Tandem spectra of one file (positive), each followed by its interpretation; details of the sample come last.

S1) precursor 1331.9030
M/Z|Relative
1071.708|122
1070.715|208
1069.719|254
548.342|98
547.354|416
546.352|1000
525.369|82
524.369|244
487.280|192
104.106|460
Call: Not annotated. tR 264 s.

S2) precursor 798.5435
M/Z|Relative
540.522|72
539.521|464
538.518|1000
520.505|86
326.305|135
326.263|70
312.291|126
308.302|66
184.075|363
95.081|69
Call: C40H81NO12P+; most likely C40H80NO12P as [M+H]+. No structure assigned. tR 315 s.
Fragment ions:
538.518: C34H68NO3+
520.505: C34H66NO2+
326.305: C20H40NO2+
184.075: C12H10NO+

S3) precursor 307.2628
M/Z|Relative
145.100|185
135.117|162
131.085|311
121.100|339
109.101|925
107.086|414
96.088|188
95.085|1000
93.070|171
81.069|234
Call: Composition C20H35O2+; not identified further. tR 354 s.
Fragment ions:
145.100: C11H13+
135.117: C10H15+
131.085: C10H11+
121.100: C9H13+
109.101: C8H13+
95.085: C7H11+
93.070: C7H9+
81.069: C6H9+

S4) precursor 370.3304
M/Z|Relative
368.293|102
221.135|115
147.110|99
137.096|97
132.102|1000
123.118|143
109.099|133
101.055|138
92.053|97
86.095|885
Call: Composition C22H44NO3+; not identified further. tR 359 s.
Fragment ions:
137.096: C9H13O+
132.102: C6H14NO2+
86.095: C5H12N+

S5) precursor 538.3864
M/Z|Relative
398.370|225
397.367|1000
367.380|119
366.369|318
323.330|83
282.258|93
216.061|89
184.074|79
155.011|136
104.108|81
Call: Composition C27H57NO7P+; not identified further. Class: Glycerophospholipids. tR 360 s.
Fragment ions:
397.367: C25H49O3+
323.330: C22H43O+
184.074: C12H10NO+

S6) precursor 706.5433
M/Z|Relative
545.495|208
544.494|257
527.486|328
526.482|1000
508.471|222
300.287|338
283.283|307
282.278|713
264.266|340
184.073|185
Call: C38H76NO10+; most likely C38H75NO10 as [M+H]+. No structure assigned. tR 388 s.
Fragment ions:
544.494: C32H66NO5+
526.482: C32H64NO4+
508.471: C32H62NO3+
300.287: C18H38NO2+
282.278: C18H36NO+
264.266: C18H34N+
184.073: C9H12O4+•

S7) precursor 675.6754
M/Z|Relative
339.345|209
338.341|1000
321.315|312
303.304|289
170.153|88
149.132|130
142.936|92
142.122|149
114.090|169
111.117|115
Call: Composition C44H87N2O2+; not identified further. Class: Fatty Acyls. tR 417 s.
Fragment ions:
338.341: C22H44NO+
321.315: C22H41O+
303.304: C22H39+
170.153: C10H20NO+
149.132: C11H17+
142.122: C8H16NO+
114.090: C6H12NO+
111.117: C8H15+

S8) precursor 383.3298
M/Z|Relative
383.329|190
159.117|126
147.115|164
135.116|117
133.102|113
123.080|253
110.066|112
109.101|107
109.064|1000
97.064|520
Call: Composition C27H43O+; not identified further. tR 447 s.
Fragment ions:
383.329: C27H43O+ (precursor)
159.117: C12H15+
135.116: C10H15+
123.080: C8H11O+
109.101: C8H13+
109.064: C7H9O+
97.064: C6H9O+
Candidates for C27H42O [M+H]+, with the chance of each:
CC(C)=CCCC(C)C1CCC2C3CC=C4CC(=O)CCC4(C)C3CCC12C: 0.30
CCC(C)C=CC(C)C1CCC2C3CCC4=CC(=O)CCC4(C)C3CCC12C: 0.06
other: 0.64

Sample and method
Organism or sample type: Mus musculus
Acquired on: impact
Study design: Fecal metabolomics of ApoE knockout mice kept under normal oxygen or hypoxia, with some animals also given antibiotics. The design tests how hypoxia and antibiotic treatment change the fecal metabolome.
Genotype: ApoE knockout
Material: feces
Study: ApoE-Knockout Mice Hypoxia Antibiotics
MassIVE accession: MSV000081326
